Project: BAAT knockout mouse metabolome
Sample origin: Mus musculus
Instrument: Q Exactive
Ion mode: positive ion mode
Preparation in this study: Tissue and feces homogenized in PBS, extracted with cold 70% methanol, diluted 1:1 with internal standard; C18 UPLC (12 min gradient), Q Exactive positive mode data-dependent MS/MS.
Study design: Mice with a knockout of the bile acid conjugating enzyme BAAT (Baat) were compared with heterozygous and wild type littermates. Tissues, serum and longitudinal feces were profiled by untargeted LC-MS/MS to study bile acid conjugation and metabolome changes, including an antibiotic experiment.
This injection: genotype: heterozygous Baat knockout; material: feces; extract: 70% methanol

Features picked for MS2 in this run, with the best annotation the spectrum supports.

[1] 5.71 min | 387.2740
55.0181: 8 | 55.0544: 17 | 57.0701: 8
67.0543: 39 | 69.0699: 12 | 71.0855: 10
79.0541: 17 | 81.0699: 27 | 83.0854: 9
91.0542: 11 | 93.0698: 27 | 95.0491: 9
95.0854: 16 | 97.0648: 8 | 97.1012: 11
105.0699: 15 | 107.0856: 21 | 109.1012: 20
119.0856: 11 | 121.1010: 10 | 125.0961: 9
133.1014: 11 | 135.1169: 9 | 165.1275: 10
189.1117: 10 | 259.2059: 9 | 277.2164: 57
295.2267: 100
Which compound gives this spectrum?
Likely formula C21H38O6 ([M+H]+, ion C21H39O6+). Confidence 0.90.
Fragment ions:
295.2267: C18H31O3+ (loss of C3H8O3)
277.2164: C18H29O2+
259.2059: C18H27O+
189.1117: C9H17O4+
165.1275: C11H17O+
135.1169: C10H15+
133.1014: C10H13+
125.0961: C8H13O+
121.1010: C9H13+
119.0856: C9H11+
109.1012: C8H13+
107.0856: C8H11+
105.0699: C8H9+
97.1012: C7H13+
97.0648: C6H9O+
95.0854: C7H11+
95.0491: C6H7O+
93.0698: C7H9+
91.0542: C7H7+
83.0854: C6H11+
81.0699: C6H9+
79.0541: C6H7+
71.0855: C5H11+
69.0699: C5H9+
67.0543: C5H7+
57.0701: C4H9+
55.0544: C4H7+
55.0181: C3H3O+

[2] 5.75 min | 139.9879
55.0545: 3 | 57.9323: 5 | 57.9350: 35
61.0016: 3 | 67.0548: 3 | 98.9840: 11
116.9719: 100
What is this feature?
Unknown.

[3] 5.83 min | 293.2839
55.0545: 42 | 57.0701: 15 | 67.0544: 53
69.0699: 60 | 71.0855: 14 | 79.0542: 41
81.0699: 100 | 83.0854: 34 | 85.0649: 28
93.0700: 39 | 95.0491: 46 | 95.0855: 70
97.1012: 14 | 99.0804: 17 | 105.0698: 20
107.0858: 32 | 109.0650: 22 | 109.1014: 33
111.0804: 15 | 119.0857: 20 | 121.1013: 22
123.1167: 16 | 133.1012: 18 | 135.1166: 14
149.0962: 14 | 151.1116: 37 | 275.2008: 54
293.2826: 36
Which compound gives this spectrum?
Ion formula probably C20H37O+. Confidence 0.74.
Fragment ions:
293.2826: precursor
151.1116: C10H15O+
135.1166: C10H15+
133.1012: C10H13+
123.1167: C9H15+
121.1013: C9H13+
119.0857: C9H11+
111.0804: C7H11O+
109.1014: C8H13+
109.0650: C7H9O+
107.0858: C8H11+
105.0698: C8H9+
99.0804: C6H11O+
97.1012: C7H13+
95.0855: C7H11+
95.0491: C6H7O+
93.0700: C7H9+
85.0649: C5H9O+
83.0854: C6H11+
81.0699: C6H9+
79.0542: C6H7+
71.0855: C5H11+
69.0699: C5H9+
67.0544: C5H7+
57.0701: C4H9+
55.0545: C4H7+

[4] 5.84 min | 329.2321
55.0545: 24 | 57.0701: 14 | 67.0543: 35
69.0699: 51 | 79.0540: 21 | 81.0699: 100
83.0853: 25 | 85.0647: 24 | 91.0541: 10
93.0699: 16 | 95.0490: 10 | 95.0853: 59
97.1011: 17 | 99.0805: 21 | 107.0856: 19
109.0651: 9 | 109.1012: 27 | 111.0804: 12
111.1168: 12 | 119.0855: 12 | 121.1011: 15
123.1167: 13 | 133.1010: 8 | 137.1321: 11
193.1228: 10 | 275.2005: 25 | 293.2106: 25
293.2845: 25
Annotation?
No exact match. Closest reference: FA 18:2;O ([M+H]+ 297.2424), shifted by +31.9898 (+O2). Ion C18H33O5+, neutral C18H32O5. The scaffold is a hypothesis.
Fragment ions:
293.2106: C18H29O3+ (loss of 2 H2O)
275.2005: C18H27O2+ (loss of 3 H2O)
137.1321: C10H17+
133.1010: C10H13+
123.1167: C9H15+
121.1011: C9H13+
119.0855: C9H11+
111.1168: C8H15+
111.0804: C7H11O+
109.1012: C8H13+
107.0856: C8H11+
99.0805: C6H11O+
97.1011: C7H13+
95.0853: C7H11+
93.0699: C7H9+
91.0541: C7H7+
85.0647: C5H9O+
83.0853: C6H11+
81.0699: C6H9+
79.0540: C6H7+
69.0699: C5H9+
67.0543: C5H7+
57.0701: C4H9+
55.0545: C4H7+

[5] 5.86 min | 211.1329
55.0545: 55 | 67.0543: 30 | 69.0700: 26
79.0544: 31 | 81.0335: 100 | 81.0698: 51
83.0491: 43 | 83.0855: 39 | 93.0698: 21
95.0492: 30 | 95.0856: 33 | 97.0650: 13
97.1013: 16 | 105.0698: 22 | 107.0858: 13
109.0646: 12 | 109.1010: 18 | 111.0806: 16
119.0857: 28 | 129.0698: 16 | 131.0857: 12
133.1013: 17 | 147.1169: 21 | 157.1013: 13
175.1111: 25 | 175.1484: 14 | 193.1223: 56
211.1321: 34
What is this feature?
Composition C12H19O3+; not identified further. Confidence 1.00.
Fragment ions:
211.1321: precursor
193.1223: C12H17O2+ (loss of H2O)
175.1111: C12H15O+ (loss of 2 H2O)
157.1013: C12H13+ (loss of 3 H2O)
147.1169: C11H15+ (loss of CH2O2 + H2O)
133.1013: C10H13+ (loss of C2H6O3)
131.0857: C10H11+ (loss of C2H8O3)
129.0698: C10H9+ (loss of C2H10O3)
119.0857: C9H11+ (loss of C3H8O3)
111.0806: C7H11O+
109.1010: C8H13+
109.0646: C7H9O+
107.0858: C8H11+
105.0698: C8H9+
97.1013: C7H13+
97.0650: C6H9O+
95.0856: C7H11+
95.0492: C6H7O+
93.0698: C7H9+
83.0855: C6H11+
83.0491: C5H7O+
81.0698: C6H9+
81.0335: C5H5O+
79.0544: C6H7+
69.0700: C5H9+
67.0543: C5H7+
55.0545: C4H7+

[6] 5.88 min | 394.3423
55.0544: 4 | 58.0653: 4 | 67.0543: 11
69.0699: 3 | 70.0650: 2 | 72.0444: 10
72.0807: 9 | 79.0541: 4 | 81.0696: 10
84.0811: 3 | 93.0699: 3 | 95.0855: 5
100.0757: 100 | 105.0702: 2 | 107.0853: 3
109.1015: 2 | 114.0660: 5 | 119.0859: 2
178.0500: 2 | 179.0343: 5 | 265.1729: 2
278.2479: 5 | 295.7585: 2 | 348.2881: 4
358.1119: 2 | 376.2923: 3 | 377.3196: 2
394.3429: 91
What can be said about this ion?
Formula only (level 4): C23H43N3O2, [M+H]+.
Fragment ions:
394.3429: precursor
278.2479: C18H32NO+
114.0660: C4H8N3O+
100.0757: C5H10NO+
95.0855: C7H11+
81.0696: C6H9+
79.0541: C6H7+
72.0807: C4H10N+
72.0444: C3H6NO+
67.0543: C5H7+
58.0653: C3H8N+
55.0544: C4H7+

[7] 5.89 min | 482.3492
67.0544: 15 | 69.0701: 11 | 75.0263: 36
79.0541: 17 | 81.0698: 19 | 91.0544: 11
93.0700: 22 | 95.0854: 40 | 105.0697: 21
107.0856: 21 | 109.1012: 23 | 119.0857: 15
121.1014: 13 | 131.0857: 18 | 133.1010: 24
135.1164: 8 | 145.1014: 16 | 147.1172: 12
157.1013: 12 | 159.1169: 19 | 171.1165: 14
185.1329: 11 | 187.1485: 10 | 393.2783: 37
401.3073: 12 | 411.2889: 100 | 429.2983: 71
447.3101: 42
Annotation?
Composition C27H48NO6+; not identified further. Class: Steroids and steroid derivatives. Confidence 1.00.
Fragment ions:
447.3101: C27H43O5+ (loss of H2O + NH3)
429.2983: C27H41O4+ (loss of 2 H2O + NH3)
411.2889: C27H39O3+ (loss of H9NO3)
393.2783: C27H37O2+ (loss of H11NO4)
187.1485: C14H19+
185.1329: C14H17+
171.1165: C13H15+
159.1169: C12H15+
157.1013: C12H13+
147.1172: C11H15+
145.1014: C11H13+
135.1164: C10H15+
133.1010: C10H13+
131.0857: C10H11+
121.1014: C9H13+
119.0857: C9H11+
109.1012: C8H13+
107.0856: C8H11+
105.0697: C8H9+
95.0854: C7H11+
93.0700: C7H9+
91.0544: C7H7+
81.0698: C6H9+
79.0541: C6H7+
69.0701: C5H9+
67.0544: C5H7+

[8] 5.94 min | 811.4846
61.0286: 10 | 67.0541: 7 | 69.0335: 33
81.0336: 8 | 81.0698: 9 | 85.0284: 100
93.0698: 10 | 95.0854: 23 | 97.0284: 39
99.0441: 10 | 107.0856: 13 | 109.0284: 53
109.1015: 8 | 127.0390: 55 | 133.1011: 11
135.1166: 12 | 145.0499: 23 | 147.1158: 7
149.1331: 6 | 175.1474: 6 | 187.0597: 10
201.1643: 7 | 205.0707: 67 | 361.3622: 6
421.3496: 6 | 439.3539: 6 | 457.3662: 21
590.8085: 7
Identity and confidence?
Likely formula C43H70O14 ([M+H]+, ion C43H71O14+). Class: Prenol lipids. Confidence 0.95.
Fragment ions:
457.3662: C30H49O3+
205.0707: C8H13O6+
201.1643: C15H21+
187.0597: C8H11O5+
175.1474: C13H19+
149.1331: C11H17+
145.0499: C6H9O4+
135.1166: C10H15+
133.1011: C10H13+
127.0390: C6H7O3+
109.1015: C8H13+
109.0284: C6H5O2+
107.0856: C8H11+
99.0441: C5H7O2+
97.0284: C5H5O2+
95.0854: C7H11+
93.0698: C7H9+
85.0284: C4H5O2+
81.0698: C6H9+
81.0336: C5H5O+
69.0335: C4H5O+
67.0541: C5H7+
61.0286: C2H5O2+

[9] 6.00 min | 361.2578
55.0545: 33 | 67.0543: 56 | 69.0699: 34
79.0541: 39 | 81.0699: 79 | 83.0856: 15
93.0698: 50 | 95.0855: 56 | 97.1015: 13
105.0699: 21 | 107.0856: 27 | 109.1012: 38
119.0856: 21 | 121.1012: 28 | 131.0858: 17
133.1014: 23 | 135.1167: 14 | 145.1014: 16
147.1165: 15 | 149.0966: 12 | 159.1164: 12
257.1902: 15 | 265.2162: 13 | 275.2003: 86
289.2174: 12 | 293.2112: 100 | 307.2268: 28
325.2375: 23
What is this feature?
Likely formula C19H36O6 ([M+H]+, ion C19H37O6+). Class: Fatty Acyls. Confidence 0.98.
Fragment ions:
325.2375: C19H33O4+ (loss of 2 H2O)
307.2268: C19H31O3+ (loss of 3 H2O)
293.2112: C18H29O3+ (loss of CH8O3)
275.2003: C18H27O2+ (loss of CH10O4)
265.2162: C17H29O2+ (loss of C2H8O4)
257.1902: C18H25O+
159.1164: C12H15+
149.0966: C10H13O+
147.1165: C11H15+
145.1014: C11H13+
135.1167: C10H15+
133.1014: C10H13+
131.0858: C10H11+
121.1012: C9H13+
119.0856: C9H11+
109.1012: C8H13+
107.0856: C8H11+
105.0699: C8H9+
97.1015: C7H13+
95.0855: C7H11+
93.0698: C7H9+
83.0856: C6H11+
81.0699: C6H9+
79.0541: C6H7+
69.0699: C5H9+
67.0543: C5H7+
55.0545: C4H7+

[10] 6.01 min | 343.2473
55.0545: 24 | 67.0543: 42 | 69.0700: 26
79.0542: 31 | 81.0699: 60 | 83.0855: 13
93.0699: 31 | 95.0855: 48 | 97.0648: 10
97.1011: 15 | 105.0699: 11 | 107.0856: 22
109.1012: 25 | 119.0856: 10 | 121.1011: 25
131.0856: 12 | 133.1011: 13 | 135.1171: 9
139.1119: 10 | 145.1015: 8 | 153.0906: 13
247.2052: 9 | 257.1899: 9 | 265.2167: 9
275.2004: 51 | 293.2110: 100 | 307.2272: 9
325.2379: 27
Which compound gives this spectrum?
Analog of FA 18:1;O2; mass difference +27.9949, +CO. Likely C19H34O5, observed as [M+H]+. The formula is firmer than the structure.
Fragment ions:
307.2272: C19H31O3+ (loss of 2 H2O)
153.0906: C9H13O2+
145.1015: C11H13+
139.1119: C9H15O+
135.1171: C10H15+
131.0856: C10H11+
121.1011: C9H13+
119.0856: C9H11+
109.1012: C8H13+
107.0856: C8H11+
105.0699: C8H9+
97.1011: C7H13+
97.0648: C6H9O+
95.0855: C7H11+
93.0699: C7H9+
83.0855: C6H11+
81.0699: C6H9+
79.0542: C6H7+
69.0700: C5H9+
67.0543: C5H7+
55.0545: C4H7+

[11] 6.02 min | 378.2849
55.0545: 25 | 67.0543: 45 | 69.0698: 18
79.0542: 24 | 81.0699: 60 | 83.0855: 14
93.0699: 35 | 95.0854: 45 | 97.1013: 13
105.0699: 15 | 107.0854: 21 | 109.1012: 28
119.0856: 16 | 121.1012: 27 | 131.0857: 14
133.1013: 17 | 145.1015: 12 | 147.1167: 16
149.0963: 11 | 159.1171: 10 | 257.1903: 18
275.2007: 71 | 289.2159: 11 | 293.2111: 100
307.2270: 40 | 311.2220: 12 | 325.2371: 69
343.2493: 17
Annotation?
Likely formula C19H36O6 ([M+NH4]+, ion C19H40NO6+). Class: Fatty Acyls. Confidence 0.97.
Fragment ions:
325.2371: C19H33O4+ (loss of 2 H2O + NH3)
311.2220: C18H31O4+ (loss of CH9NO2)
307.2270: C19H31O3+ (loss of H9NO3)
293.2111: C18H29O3+ (loss of CH11NO3)
289.2159: C19H29O2+ (loss of H11NO4)
275.2007: C18H27O2+
159.1171: C12H15+
149.0963: C10H13O+
147.1167: C11H15+
145.1015: C11H13+
133.1013: C10H13+
131.0857: C10H11+
121.1012: C9H13+
119.0856: C9H11+
109.1012: C8H13+
107.0854: C8H11+
105.0699: C8H9+
97.1013: C7H13+
95.0854: C7H11+
93.0699: C7H9+
83.0855: C6H11+
81.0699: C6H9+
79.0542: C6H7+
69.0698: C5H9+
67.0543: C5H7+
55.0545: C4H7+

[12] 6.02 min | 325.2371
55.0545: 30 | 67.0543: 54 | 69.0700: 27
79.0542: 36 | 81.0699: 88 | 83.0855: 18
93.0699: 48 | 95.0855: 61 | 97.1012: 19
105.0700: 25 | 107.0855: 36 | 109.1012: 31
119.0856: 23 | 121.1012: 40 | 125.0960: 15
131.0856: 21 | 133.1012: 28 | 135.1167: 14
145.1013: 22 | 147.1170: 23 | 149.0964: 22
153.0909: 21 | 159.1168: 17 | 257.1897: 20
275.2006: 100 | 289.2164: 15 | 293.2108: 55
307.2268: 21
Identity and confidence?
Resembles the [M+H-H2O]+ spectrum of FA 18:2;O3 (m/z 311.2217); the precursor differs by +CH2. Ion formula C19H33O4+. Suggests one more CH2 (methylated form or homolog). The link is tentative. May be an in-source fragment of 9.
Fragment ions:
307.2268: C19H31O3+ (loss of H2O)
293.2108: C18H29O3+ (loss of CH4O)
289.2164: C19H29O2+ (loss of 2 H2O)
275.2006: C18H27O2+ (loss of CH6O2)
257.1897: C18H25O+ (loss of CH8O3)
159.1168: C12H15+
149.0964: C10H13O+
147.1170: C11H15+
145.1013: C11H13+
135.1167: C10H15+
133.1012: C10H13+
131.0856: C10H11+
125.0960: C8H13O+
121.1012: C9H13+
119.0856: C9H11+
109.1012: C8H13+
107.0855: C8H11+
105.0700: C8H9+
97.1012: C7H13+
95.0855: C7H11+
93.0699: C7H9+
83.0855: C6H11+
81.0699: C6H9+
79.0542: C6H7+
69.0700: C5H9+
67.0543: C5H7+
55.0545: C4H7+

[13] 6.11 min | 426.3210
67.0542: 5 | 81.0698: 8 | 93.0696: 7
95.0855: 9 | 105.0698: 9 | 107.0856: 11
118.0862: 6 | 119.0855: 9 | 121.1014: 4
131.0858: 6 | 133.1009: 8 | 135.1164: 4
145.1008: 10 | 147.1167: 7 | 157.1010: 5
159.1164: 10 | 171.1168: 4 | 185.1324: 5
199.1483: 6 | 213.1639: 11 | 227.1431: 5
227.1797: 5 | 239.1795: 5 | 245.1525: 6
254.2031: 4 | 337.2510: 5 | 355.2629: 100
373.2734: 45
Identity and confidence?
Composition C24H44NO5+; not identified further. Class: Steroids and steroid derivatives. Confidence 1.00.
Fragment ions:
373.2734: C24H37O3+ (loss of 2 H2O + NH3)
355.2629: C24H35O2+ (loss of H9NO3)
227.1797: C17H23+
227.1431: C16H19O+
213.1639: C16H21+
199.1483: C15H19+
185.1324: C14H17+
171.1168: C13H15+
159.1164: C12H15+
157.1010: C12H13+
147.1167: C11H15+
145.1008: C11H13+
135.1164: C10H15+
133.1009: C10H13+
131.0858: C10H11+
121.1014: C9H13+
119.0855: C9H11+
107.0856: C8H11+
105.0698: C8H9+
95.0855: C7H11+
93.0696: C7H9+
81.0698: C6H9+
67.0542: C5H7+

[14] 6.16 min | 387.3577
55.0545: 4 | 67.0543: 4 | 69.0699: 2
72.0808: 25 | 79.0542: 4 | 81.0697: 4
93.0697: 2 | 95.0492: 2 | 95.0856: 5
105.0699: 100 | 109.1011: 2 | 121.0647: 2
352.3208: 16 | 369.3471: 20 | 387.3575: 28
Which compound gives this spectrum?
Likely formula C22H46N2O3 ([M+H]+, ion C22H47N2O3+). Confidence 0.93.
Fragment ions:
387.3575: precursor
369.3471: C22H45N2O2+ (loss of H2O)
352.3208: C22H42NO2+ (loss of H2O + NH3)
105.0699: C8H9+
95.0856: C7H11+
81.0697: C6H9+
72.0808: C4H10N+

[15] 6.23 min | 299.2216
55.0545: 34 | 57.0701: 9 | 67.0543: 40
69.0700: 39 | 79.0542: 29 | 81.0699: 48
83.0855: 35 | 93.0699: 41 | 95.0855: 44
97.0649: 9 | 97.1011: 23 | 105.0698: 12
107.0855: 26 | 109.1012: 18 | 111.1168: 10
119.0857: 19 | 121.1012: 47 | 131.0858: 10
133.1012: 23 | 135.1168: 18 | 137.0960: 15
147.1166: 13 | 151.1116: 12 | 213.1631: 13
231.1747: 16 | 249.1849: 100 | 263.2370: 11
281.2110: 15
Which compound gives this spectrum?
Level 3: related to FA 18:2;O, with +O -CH2 (+1.9793 Da). So [M+H]+ of C17H30O4. The formula is firmer than the structure.
Fragment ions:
281.2110: C17H29O3+ (loss of H2O)
151.1116: C10H15O+
147.1166: C11H15+
137.0960: C9H13O+
135.1168: C10H15+
133.1012: C10H13+
131.0858: C10H11+
121.1012: C9H13+
119.0857: C9H11+
111.1168: C8H15+
109.1012: C8H13+
107.0855: C8H11+
105.0698: C8H9+
97.1011: C7H13+
97.0649: C6H9O+
95.0855: C7H11+
93.0699: C7H9+
83.0855: C6H11+
81.0699: C6H9+
79.0542: C6H7+
69.0700: C5H9+
67.0543: C5H7+
57.0701: C4H9+
55.0545: C4H7+

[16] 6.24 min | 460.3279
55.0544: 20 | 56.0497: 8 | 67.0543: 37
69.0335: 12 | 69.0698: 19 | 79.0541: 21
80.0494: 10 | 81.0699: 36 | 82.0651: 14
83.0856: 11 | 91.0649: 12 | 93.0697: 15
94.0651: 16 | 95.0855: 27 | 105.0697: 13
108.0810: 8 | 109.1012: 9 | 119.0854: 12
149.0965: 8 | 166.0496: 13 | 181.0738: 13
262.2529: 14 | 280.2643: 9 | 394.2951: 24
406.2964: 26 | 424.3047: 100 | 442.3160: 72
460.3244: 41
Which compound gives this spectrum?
Composition C24H46NO7+; not identified further. Confidence 0.94.
Fragment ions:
460.3244: precursor
442.3160: C24H44NO6+ (loss of H2O)
424.3047: C24H42NO5+ (loss of 2 H2O)
406.2964: C24H40NO4+ (loss of 3 H2O)
394.2951: C23H40NO4+ (loss of CH6O3)
280.2643: C18H34NO+
262.2529: C18H32N+
181.0738: C9H11NO3+•
166.0496: C8H8NO3+
149.0965: C10H13O+
119.0854: C9H11+
109.1012: C8H13+
108.0810: C7H10N+
105.0697: C8H9+
95.0855: C7H11+
94.0651: C6H8N+
93.0697: C7H9+
83.0856: C6H11+
82.0651: C5H8N+
81.0699: C6H9+
80.0494: C5H6N+
79.0541: C6H7+
69.0698: C5H9+
69.0335: C4H5O+
67.0543: C5H7+
56.0497: C3H6N+
55.0544: C4H7+

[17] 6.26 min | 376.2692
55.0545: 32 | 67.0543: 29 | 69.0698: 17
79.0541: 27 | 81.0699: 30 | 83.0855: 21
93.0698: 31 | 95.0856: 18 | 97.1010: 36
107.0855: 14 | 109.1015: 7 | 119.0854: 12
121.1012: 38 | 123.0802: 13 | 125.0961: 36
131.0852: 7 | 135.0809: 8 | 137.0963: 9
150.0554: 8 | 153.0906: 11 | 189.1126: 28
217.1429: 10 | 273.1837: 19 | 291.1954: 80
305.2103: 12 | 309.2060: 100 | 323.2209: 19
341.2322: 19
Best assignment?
Likely formula C19H34O6 ([M+NH4]+, ion C19H38NO6+). Confidence 0.98.
Fragment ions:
341.2322: C19H33O5+ (loss of H2O + NH3)
323.2209: C19H31O4+ (loss of 2 H2O + NH3)
309.2060: C18H29O4+ (loss of CH9NO2)
305.2103: C19H29O3+ (loss of H9NO3)
291.1954: C18H27O3+ (loss of CH11NO3)
217.1429: C11H21O4+
189.1126: C9H17O4+
153.0906: C9H13O2+
150.0554: C8H8NO2+
137.0963: C9H13O+
135.0809: C9H11O+
131.0852: C10H11+
125.0961: C8H13O+
123.0802: C8H11O+
121.1012: C9H13+
119.0854: C9H11+
109.1015: C8H13+
107.0855: C8H11+
97.1010: C7H13+
95.0856: C7H11+
93.0698: C7H9+
83.0855: C6H11+
81.0699: C6H9+
79.0541: C6H7+
69.0698: C5H9+
67.0543: C5H7+
55.0545: C4H7+

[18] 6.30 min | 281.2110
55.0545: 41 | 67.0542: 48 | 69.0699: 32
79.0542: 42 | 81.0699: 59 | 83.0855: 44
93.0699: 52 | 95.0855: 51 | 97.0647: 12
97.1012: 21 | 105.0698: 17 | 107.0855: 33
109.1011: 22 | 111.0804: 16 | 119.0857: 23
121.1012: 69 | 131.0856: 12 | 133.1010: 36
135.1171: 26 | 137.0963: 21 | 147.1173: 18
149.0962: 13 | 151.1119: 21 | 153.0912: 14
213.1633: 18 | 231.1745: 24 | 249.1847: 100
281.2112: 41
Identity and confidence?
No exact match. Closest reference: FA 18:2;O ([M+H]+ 297.2424), shifted by -16.0313 (-CH4). That gives C17H28O3 ([M+H]+). The link is tentative.
Fragment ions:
281.2112: precursor
147.1173: C11H15+
137.0963: C9H13O+
135.1171: C10H15+
133.1010: C10H13+
131.0856: C10H11+
121.1012: C9H13+
119.0857: C9H11+
111.0804: C7H11O+
109.1011: C8H13+
107.0855: C8H11+
105.0698: C8H9+
97.1012: C7H13+
97.0647: C6H9O+
95.0855: C7H11+
93.0699: C7H9+
83.0855: C6H11+
81.0699: C6H9+
79.0542: C6H7+
69.0699: C5H9+
67.0542: C5H7+
55.0545: C4H7+

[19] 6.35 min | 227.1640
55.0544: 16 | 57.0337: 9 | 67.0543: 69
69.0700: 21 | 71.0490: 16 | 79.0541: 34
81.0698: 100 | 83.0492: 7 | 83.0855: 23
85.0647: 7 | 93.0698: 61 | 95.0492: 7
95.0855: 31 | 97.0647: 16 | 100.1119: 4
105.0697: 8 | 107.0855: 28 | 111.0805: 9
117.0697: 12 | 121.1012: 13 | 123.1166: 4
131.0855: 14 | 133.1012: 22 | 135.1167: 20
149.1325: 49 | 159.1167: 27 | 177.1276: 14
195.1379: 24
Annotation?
Composition C13H23O3+; not identified further. Class: Fatty Acyls. Confidence 1.00.
Fragment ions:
195.1379: C12H19O2+ (loss of CH4O)
177.1276: C12H17O+ (loss of CH6O2)
159.1167: C12H15+ (loss of CH8O3)
149.1325: C11H17+ (loss of C2H6O3)
135.1167: C10H15+ (loss of C3H8O3)
133.1012: C10H13+ (loss of C3H10O3)
131.0855: C10H11+ (loss of C3H12O3)
123.1166: C9H15+
121.1012: C9H13+
117.0697: C9H9+
111.0805: C7H11O+
107.0855: C8H11+
105.0697: C8H9+
97.0647: C6H9O+
95.0855: C7H11+
95.0492: C6H7O+
93.0698: C7H9+
85.0647: C5H9O+
83.0855: C6H11+
83.0492: C5H7O+
81.0698: C6H9+
79.0541: C6H7+
71.0490: C4H7O+
69.0700: C5H9+
67.0543: C5H7+
57.0337: C3H5O+
55.0544: C4H7+

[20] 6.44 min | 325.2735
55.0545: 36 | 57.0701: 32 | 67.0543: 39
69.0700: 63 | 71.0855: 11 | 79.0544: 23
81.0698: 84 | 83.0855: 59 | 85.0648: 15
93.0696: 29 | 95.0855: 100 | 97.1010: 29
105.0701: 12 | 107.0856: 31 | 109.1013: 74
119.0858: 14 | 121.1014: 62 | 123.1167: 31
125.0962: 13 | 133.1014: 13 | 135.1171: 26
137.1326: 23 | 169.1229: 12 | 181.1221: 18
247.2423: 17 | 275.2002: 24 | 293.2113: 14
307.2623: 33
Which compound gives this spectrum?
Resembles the [M+H-H2O]+ spectrum of FA 16:1 (m/z 237.2213); the precursor differs by +C4H8O2. Ion formula C20H37O3+. The link is tentative.
Fragment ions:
307.2623: C20H35O2+ (loss of H2O)
181.1221: C11H17O2+
169.1229: C10H17O2+
137.1326: C10H17+
135.1171: C10H15+
133.1014: C10H13+
125.0962: C8H13O+
123.1167: C9H15+
121.1014: C9H13+
119.0858: C9H11+
109.1013: C8H13+
107.0856: C8H11+
105.0701: C8H9+
97.1010: C7H13+
95.0855: C7H11+
93.0696: C7H9+
85.0648: C5H9O+
83.0855: C6H11+
81.0698: C6H9+
79.0544: C6H7+
71.0855: C5H11+
69.0700: C5H9+
67.0543: C5H7+
57.0701: C4H9+
55.0545: C4H7+
